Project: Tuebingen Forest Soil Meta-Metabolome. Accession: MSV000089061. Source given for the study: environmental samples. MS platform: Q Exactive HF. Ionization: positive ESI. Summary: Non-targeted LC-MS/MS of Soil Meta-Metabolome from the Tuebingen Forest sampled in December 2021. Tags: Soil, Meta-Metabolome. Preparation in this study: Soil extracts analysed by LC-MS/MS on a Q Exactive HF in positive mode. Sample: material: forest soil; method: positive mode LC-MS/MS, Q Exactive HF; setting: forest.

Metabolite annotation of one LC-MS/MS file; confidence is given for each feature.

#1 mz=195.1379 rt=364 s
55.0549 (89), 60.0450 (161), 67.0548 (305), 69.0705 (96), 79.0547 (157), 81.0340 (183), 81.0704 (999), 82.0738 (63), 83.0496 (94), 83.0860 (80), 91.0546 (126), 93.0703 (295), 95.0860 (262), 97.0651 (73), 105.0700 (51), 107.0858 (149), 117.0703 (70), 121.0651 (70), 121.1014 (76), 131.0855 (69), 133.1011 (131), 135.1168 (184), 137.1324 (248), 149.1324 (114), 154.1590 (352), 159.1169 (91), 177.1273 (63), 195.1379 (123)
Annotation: The ion is C12H19O2+. Estimated probability 1.00.
Peak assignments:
  195.1379 = precursor
  177.1273 = C12H17O+ loss of H2O
  149.1324 = C11H17+ loss of CH2O2
  137.1324 = C10H17+ loss of C2H2O2
  121.0651 = C8H9O+ loss of C4H10O
  117.0703 = C9H9+ loss of C3H10O2
  107.0858 = C8H11+ loss of C4H8O2
  105.0700 = C8H9+ loss of C4H10O2
  97.0651 = C6H9O+ loss of C6H10O
  95.0860 = C7H11+
  93.0703 = C7H9+
  91.0546 = C7H7+
  83.0860 = C6H11+
  83.0496 = C5H7O+
  81.0704 = C6H9+
  81.0340 = C5H5O+
  79.0547 = C6H7+
  69.0705 = C5H9+
  67.0548 = C5H7+
  55.0549 = C4H7+

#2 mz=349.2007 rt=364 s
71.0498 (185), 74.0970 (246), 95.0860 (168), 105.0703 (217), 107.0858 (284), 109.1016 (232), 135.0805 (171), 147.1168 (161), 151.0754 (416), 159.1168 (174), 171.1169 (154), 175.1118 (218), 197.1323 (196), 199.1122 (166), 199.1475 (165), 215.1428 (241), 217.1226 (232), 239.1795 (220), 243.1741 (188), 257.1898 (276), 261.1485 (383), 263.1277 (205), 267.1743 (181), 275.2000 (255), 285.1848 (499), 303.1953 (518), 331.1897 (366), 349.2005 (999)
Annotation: Likely formula C20H28O5 ([M+H]+, ion C20H29O5+). Estimated probability 0.92.
Peak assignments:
  349.2005 = precursor
  303.1953 = C19H27O3+ loss of CH2O2
  285.1848 = C19H25O2+ loss of CH2O2 + H2O
  267.1743 = C19H23O+ loss of CH6O4
  263.1277 = C15H19O4+ loss of C5H10O
  261.1485 = C16H21O3+ loss of C4H8O2
  257.1898 = C18H25O+ loss of C2H4O4
  243.1741 = C17H23O+
  239.1795 = C18H23+
  217.1226 = C14H17O2+
  215.1428 = C15H19O+
  199.1475 = C15H19+
  199.1122 = C14H15O+
  197.1323 = C15H17+
  175.1118 = C12H15O+
  171.1169 = C13H15+
  151.0754 = C9H11O2+
  135.0805 = C9H11O+
  109.1016 = C8H13+
  107.0858 = C8H11+
  105.0703 = C8H9+
  95.0860 = C7H11+
  71.0498 = C4H7O+

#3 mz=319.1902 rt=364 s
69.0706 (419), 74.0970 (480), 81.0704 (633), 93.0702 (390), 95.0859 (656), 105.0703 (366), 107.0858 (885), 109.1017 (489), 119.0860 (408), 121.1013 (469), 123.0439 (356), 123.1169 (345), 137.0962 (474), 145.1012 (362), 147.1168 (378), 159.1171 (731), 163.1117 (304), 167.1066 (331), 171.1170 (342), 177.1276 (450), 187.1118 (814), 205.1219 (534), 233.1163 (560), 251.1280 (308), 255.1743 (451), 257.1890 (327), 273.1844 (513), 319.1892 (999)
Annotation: The ion is C19H27O4+. Estimated probability 1.00.
Peak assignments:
  319.1892 = precursor
  273.1844 = C18H25O2+ loss of CH2O2
  255.1743 = C18H23O+ loss of CH2O2 + H2O
  251.1280 = C14H19O4+ loss of C5H8
  205.1219 = C13H17O2+
  187.1118 = C13H15O+
  177.1276 = C12H17O+
  171.1170 = C13H15+
  167.1066 = C10H15O2+
  163.1117 = C11H15O+
  137.0962 = C9H13O+
  123.0439 = C7H7O2+
  119.0860 = C9H11+
  109.1017 = C8H13+
  107.0858 = C8H11+
  105.0703 = C8H9+
  95.0859 = C7H11+
  93.0702 = C7H9+
  81.0704 = C6H9+
  69.0706 = C5H9+

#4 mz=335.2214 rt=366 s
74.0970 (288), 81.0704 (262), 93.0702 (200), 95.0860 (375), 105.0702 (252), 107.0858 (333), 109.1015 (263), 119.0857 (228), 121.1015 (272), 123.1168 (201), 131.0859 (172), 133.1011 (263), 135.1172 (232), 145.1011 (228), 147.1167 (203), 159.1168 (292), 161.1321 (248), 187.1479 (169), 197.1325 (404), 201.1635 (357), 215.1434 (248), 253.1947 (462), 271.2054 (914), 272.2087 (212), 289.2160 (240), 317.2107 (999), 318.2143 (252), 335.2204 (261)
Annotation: Likely formula C20H30O4 ([M+H]+, ion C20H31O4+). Likely class: Prenol lipids. Estimated probability 0.95.
Ranked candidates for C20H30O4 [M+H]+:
  C=CC1(C)CC(O)C2(CCC3C(C)(C(=O)O)CCCC3(C)C2=O)C1, p=0.09
  8alpha-8-Hydroxy-12-oxo-13-abieten-18-oic acid, CC(C)C1=CC2(O)CCC3C(C)(C(=O)O)CCCC3(C)C2CC1=O, p=0.07
  other, p=0.84
Peak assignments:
  335.2204 = precursor
  317.2107 = C20H29O3+ loss of H2O
  289.2160 = C19H29O2+ loss of CH2O2
  271.2054 = C19H27O+ loss of CH2O2 + H2O
  253.1947 = C19H25+ loss of CH6O4
  215.1434 = C15H19O+
  201.1635 = C15H21+
  187.1479 = C14H19+
  161.1321 = C12H17+
  119.0857 = C9H11+
  109.1015 = C8H13+
  107.0858 = C8H11+
  105.0702 = C8H9+
  95.0860 = C7H11+
  93.0702 = C7H9+
  81.0704 = C6H9+

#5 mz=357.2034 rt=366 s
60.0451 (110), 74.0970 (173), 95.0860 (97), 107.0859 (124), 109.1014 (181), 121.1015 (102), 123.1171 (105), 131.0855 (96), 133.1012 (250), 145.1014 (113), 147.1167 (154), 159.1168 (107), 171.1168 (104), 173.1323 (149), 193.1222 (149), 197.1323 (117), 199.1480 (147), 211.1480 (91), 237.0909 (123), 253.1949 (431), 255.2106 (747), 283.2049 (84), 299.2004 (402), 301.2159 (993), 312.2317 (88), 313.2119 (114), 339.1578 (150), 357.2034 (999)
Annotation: Likely formula C20H30O4 ([M+Na]+, ion C20H30NaO4+). Estimated probability 0.92.
Peak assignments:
  357.2034 = precursor
  299.2004 = C20H27O2+ loss of H3NaO2
  255.2106 = C19H27+
  253.1949 = C19H25+
  211.1480 = C16H19+
  199.1480 = C15H19+
  197.1323 = C15H17+
  193.1222 = C12H17O2+
  171.1168 = C13H15+
  109.1014 = C8H13+
  107.0859 = C8H11+
  95.0860 = C7H11+

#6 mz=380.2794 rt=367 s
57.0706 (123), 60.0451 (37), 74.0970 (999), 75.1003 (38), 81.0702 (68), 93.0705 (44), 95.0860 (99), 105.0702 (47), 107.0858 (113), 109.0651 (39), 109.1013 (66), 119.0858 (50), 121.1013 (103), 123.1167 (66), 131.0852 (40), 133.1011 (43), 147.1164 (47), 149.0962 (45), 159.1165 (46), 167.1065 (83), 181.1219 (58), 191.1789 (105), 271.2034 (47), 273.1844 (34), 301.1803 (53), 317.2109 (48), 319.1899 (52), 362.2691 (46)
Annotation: The ion is C22H38NO4+. Estimated probability 1.00.
Peak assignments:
  362.2691 = C22H36NO3+ loss of H2O
  317.2109 = C20H29O3+ loss of C2H9NO
  191.1789 = C14H23+
  181.1219 = C11H17O2+
  167.1065 = C10H15O2+
  149.0962 = C10H13O+
  119.0858 = C9H11+
  109.1013 = C8H13+
  107.0858 = C8H11+
  105.0702 = C8H9+
  95.0860 = C7H11+
  93.0705 = C7H9+
  81.0702 = C6H9+
  74.0970 = C4H12N+
  57.0706 = C4H9+

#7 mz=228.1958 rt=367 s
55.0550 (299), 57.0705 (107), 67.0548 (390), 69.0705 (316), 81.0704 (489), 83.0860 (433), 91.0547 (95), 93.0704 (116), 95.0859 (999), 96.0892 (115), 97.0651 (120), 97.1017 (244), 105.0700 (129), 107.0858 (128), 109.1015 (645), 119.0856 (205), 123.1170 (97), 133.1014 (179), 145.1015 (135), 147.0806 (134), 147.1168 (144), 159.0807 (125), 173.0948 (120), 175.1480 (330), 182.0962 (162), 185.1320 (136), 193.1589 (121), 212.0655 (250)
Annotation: The ion is C13H26NO2+. Estimated probability 1.00.
Peak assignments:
  193.1589 = C13H21O+ loss of H2O + NH3
  175.1480 = C13H19+ loss of 2 H2O + NH3
  119.0856 = C9H11+
  109.1015 = C8H13+
  107.0858 = C8H11+
  105.0700 = C8H9+
  97.1017 = C7H13+
  97.0651 = C6H9O+
  95.0859 = C7H11+
  93.0704 = C7H9+
  91.0547 = C7H7+
  83.0860 = C6H11+
  81.0704 = C6H9+
  69.0705 = C5H9+
  67.0548 = C5H7+
  57.0705 = C4H9+
  55.0550 = C4H7+

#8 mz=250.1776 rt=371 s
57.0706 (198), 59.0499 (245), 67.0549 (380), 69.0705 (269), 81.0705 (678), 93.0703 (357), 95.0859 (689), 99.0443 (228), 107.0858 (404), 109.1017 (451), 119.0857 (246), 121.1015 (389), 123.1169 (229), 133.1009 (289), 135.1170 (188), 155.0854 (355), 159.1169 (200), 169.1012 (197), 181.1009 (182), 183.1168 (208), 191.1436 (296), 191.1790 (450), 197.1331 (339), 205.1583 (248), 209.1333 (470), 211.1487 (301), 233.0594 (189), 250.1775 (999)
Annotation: The ion is C13H25NNaO2+. Another ion of the same compound would help confirm this. Estimated probability 0.98.
Peak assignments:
  250.1775 = precursor
  191.1436 = C13H19O+ loss of H6NNaO
  119.0857 = C9H11+
  109.1017 = C8H13+
  107.0858 = C8H11+
  99.0443 = C5H7O2+
  95.0859 = C7H11+
  93.0703 = C7H9+
  81.0705 = C6H9+
  69.0705 = C5H9+
  67.0549 = C5H7+
  59.0499 = C3H7O+
  57.0706 = C4H9+

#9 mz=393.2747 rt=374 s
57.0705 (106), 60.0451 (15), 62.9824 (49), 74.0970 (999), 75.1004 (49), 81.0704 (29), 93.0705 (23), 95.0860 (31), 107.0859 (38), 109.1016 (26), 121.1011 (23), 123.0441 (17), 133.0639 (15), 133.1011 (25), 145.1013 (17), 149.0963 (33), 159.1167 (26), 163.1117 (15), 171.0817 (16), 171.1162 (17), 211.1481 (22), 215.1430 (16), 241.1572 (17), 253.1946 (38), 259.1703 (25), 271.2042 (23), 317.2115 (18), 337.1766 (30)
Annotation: The ion is C22H37N2O4+. Another ion of the same compound would help confirm this. Estimated probability 0.90.
Peak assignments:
  74.0970 = C4H12N+
  57.0705 = C4H9+

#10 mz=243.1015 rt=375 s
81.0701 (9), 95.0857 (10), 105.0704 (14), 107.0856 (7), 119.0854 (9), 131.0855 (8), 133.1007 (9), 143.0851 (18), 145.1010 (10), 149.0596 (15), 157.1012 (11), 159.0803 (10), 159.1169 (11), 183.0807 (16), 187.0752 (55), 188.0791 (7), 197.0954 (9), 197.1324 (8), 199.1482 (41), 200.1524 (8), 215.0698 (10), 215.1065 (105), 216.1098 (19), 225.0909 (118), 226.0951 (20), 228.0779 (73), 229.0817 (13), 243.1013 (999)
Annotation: The ion is C15H15O3+. Estimated probability 1.00.
Peak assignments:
  243.1013 = precursor
  228.0779 = C14H12O3+•
  225.0909 = C15H13O2+ loss of H2O
  215.1065 = C14H15O2+ loss of CO
  215.0698 = C13H11O3+ loss of C2H4
  197.0954 = C14H13O+ loss of CH2O2
  187.0752 = C12H11O2+ loss of C3H4O
  183.0807 = C13H11O+ loss of C2H4O2
  159.0803 = C11H11O+ loss of C4H4O2
  157.1012 = C12H13+ loss of C3H2O3
  149.0596 = C9H9O2+ loss of C6H6O
  143.0851 = C11H11+
  119.0854 = C9H11+
  107.0856 = C8H11+
  105.0704 = C8H9+
  95.0857 = C7H11+
  81.0701 = C6H9+

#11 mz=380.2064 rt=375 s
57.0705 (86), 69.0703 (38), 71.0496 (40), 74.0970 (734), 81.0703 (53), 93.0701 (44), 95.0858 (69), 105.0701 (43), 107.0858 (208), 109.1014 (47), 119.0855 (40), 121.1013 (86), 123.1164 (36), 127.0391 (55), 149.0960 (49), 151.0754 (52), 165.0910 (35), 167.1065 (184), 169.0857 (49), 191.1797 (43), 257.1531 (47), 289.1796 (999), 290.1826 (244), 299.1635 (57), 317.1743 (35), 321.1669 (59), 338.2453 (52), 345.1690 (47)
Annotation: The ion is C20H30NO6+. Estimated probability 1.00.
Peak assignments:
  289.1796 = C18H25O3+ loss of C2H5NO3
  257.1531 = C17H21O2+
  191.1797 = C14H23+
  169.0857 = C9H13O3+
  167.1065 = C10H15O2+
  151.0754 = C9H11O2+
  149.0960 = C10H13O+
  127.0391 = C6H7O3+
  109.1014 = C8H13+
  107.0858 = C8H11+
  105.0701 = C8H9+
  95.0858 = C7H11+
  93.0701 = C7H9+
  81.0703 = C6H9+
  57.0705 = C4H9+

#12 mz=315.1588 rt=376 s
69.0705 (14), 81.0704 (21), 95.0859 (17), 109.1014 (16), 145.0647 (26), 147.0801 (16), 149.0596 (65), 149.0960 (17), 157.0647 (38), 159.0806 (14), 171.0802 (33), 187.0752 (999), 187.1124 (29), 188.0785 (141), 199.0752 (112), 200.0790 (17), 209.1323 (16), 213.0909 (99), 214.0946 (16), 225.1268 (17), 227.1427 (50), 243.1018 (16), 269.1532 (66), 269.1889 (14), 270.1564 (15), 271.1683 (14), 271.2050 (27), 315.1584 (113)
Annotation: The ion is C19H23O4+. Likely class: Prenol lipids. Estimated probability 1.00.
Peak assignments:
  315.1584 = precursor
  269.1532 = C18H21O2+ loss of CH2O2
  227.1427 = C16H19O+ loss of C3H4O3
  213.0909 = C14H13O2+
  199.0752 = C13H11O2+
  187.0752 = C12H11O2+
  149.0596 = C9H9O2+

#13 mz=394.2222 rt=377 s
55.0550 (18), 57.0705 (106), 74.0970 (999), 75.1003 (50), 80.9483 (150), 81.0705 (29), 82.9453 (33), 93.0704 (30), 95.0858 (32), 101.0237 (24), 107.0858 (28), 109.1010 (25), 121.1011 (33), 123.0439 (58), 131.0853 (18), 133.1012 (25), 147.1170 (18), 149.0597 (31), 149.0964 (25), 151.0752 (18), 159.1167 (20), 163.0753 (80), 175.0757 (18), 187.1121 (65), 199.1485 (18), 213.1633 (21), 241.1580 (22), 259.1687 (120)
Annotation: The ion is C21H32NO6+. Estimated probability 1.00.
Peak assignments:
  187.1121 = C13H15O+
  163.0753 = C10H11O2+
  123.0439 = C7H7O2+
  57.0705 = C4H9+

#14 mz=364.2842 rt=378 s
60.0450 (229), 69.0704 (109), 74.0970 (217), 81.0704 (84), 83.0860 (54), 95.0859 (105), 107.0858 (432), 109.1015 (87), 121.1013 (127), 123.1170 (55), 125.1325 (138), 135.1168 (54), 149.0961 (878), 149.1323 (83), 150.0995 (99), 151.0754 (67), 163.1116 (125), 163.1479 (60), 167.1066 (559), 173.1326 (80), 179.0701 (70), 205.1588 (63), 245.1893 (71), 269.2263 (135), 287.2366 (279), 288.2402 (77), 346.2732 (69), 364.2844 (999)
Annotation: The ion is C22H38NO3+. Estimated probability 0.98.
Peak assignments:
  364.2844 = precursor
  287.2366 = C20H31O+ loss of C2H7NO2
  269.2263 = C20H29+ loss of C2H9NO3
  205.1588 = C14H21O+
  179.0701 = C10H11O3+
  167.1066 = C10H15O2+
  163.1479 = C12H19+
  163.1116 = C11H15O+
  151.0754 = C9H11O2+
  149.1323 = C11H17+
  149.0961 = C10H13O+
  125.1325 = C9H17+
  109.1015 = C8H13+
  107.0858 = C8H11+
  95.0859 = C7H11+
  83.0860 = C6H11+
  81.0704 = C6H9+
  69.0704 = C5H9+

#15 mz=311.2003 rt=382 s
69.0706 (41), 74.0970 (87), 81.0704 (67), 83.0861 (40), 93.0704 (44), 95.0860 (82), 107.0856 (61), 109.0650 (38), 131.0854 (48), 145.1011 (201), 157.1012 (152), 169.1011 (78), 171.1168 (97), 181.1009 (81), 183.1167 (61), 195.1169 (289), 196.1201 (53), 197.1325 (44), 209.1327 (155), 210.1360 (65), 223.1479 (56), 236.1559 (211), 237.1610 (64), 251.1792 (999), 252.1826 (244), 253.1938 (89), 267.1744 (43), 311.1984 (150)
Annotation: The ion is C21H27O2+. Likely class: Prenol lipids. Estimated probability 1.00.
Peak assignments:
  311.1984 = precursor
  267.1744 = C19H23O+ loss of C2H4O
  251.1792 = C19H23+ loss of C2H4O2
  236.1559 = C18H20+•
  223.1479 = C17H19+ loss of C4H8O2
  209.1327 = C16H17+
  197.1325 = C15H17+
  195.1169 = C15H15+
  183.1167 = C14H15+
  181.1009 = C14H13+
  171.1168 = C13H15+
  169.1011 = C13H13+
  157.1012 = C12H13+
  107.0856 = C8H11+
  95.0860 = C7H11+
  93.0704 = C7H9+
  83.0861 = C6H11+
  81.0704 = C6H9+
  69.0706 = C5H9+

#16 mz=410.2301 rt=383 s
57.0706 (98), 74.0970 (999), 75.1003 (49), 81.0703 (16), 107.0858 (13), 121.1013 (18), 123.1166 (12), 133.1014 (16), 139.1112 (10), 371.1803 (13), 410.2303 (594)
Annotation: The ion is C23H33NNaO4+. Another ion of the same compound would help confirm this. Estimated probability 0.94.
Peak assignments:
  410.2303 = precursor
  74.0970 = C4H12N+
  57.0706 = C4H9+

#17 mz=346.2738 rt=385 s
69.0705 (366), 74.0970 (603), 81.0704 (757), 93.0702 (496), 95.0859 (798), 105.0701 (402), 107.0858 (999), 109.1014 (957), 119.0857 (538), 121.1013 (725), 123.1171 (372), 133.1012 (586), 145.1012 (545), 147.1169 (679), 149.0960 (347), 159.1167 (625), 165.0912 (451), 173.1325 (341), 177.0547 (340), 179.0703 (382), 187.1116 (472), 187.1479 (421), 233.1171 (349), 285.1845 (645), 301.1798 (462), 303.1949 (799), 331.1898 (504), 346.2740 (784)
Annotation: The ion is C22H36NO2+. Estimated probability 0.99.
Peak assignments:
  346.2740 = precursor
  187.1479 = C14H19+
  187.1116 = C13H15O+
  165.0912 = C10H13O2+
  149.0960 = C10H13O+
  119.0857 = C9H11+
  109.1014 = C8H13+
  107.0858 = C8H11+
  105.0701 = C8H9+
  95.0859 = C7H11+
  93.0702 = C7H9+
  81.0704 = C6H9+
  74.0970 = C4H12N+
  69.0705 = C5H9+

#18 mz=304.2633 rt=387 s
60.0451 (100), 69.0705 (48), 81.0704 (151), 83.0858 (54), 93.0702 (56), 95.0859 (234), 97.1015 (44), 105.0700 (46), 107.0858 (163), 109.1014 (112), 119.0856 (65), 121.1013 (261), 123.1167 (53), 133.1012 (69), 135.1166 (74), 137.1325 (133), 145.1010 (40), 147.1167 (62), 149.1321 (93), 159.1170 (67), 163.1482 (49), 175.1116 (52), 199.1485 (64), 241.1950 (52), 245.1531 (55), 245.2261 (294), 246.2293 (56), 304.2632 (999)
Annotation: The ion is C20H34NO+. Estimated probability 0.99.
Peak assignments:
  304.2632 = precursor
  245.2261 = C18H29+ loss of C2H5NO
  241.1950 = C18H25+ loss of C2H9NO
  175.1116 = C12H15O+
  163.1482 = C12H19+
  149.1321 = C11H17+
  137.1325 = C10H17+
  119.0856 = C9H11+
  109.1014 = C8H13+
  107.0858 = C8H11+
  105.0700 = C8H9+
  97.1015 = C7H13+
  95.0859 = C7H11+
  93.0702 = C7H9+
  83.0858 = C6H11+
  81.0704 = C6H9+
  69.0705 = C5H9+
  60.0451 = C2H6NO+

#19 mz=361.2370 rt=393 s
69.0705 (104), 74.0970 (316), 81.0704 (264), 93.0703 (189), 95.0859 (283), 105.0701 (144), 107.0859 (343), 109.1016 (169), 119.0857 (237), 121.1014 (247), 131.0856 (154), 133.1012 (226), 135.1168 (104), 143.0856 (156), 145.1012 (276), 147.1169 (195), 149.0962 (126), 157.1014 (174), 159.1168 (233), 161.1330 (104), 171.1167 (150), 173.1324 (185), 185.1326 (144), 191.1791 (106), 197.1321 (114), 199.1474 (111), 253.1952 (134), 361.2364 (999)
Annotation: The ion is C22H33O4+. Another ion of the same compound would help confirm this. Estimated probability 0.95.
Peak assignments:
  361.2364 = precursor
  253.1952 = C19H25+
  197.1321 = C15H17+
  191.1791 = C14H23+
  185.1326 = C14H17+
  171.1167 = C13H15+
  161.1330 = C12H17+
  157.1014 = C12H13+
  149.0962 = C10H13O+
  143.0856 = C11H11+
  119.0857 = C9H11+
  109.1016 = C8H13+
  107.0859 = C8H11+
  105.0701 = C8H9+
  95.0859 = C7H11+
  93.0703 = C7H9+
  81.0704 = C6H9+
  69.0705 = C5H9+

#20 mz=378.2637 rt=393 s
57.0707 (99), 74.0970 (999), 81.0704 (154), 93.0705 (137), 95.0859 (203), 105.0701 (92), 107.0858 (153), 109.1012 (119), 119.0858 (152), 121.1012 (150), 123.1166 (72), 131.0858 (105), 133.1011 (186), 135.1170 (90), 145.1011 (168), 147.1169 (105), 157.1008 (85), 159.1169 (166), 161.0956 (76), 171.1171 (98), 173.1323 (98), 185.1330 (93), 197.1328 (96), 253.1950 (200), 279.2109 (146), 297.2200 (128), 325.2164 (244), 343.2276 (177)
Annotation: The ion is C22H36NO4+. Estimated probability 1.00.
Peak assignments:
  343.2276 = C22H31O3+ loss of H2O + NH3
  325.2164 = C22H29O2+ loss of 2 H2O + NH3
  279.2109 = C21H27+ loss of CH9NO4
  253.1950 = C19H25+
  197.1328 = C15H17+
  185.1330 = C14H17+
  171.1171 = C13H15+
  161.0956 = C11H13O+
  157.1008 = C12H13+
  119.0858 = C9H11+
  109.1012 = C8H13+
  107.0858 = C8H11+
  105.0701 = C8H9+
  95.0859 = C7H11+
  93.0705 = C7H9+
  81.0704 = C6H9+
  57.0707 = C4H9+
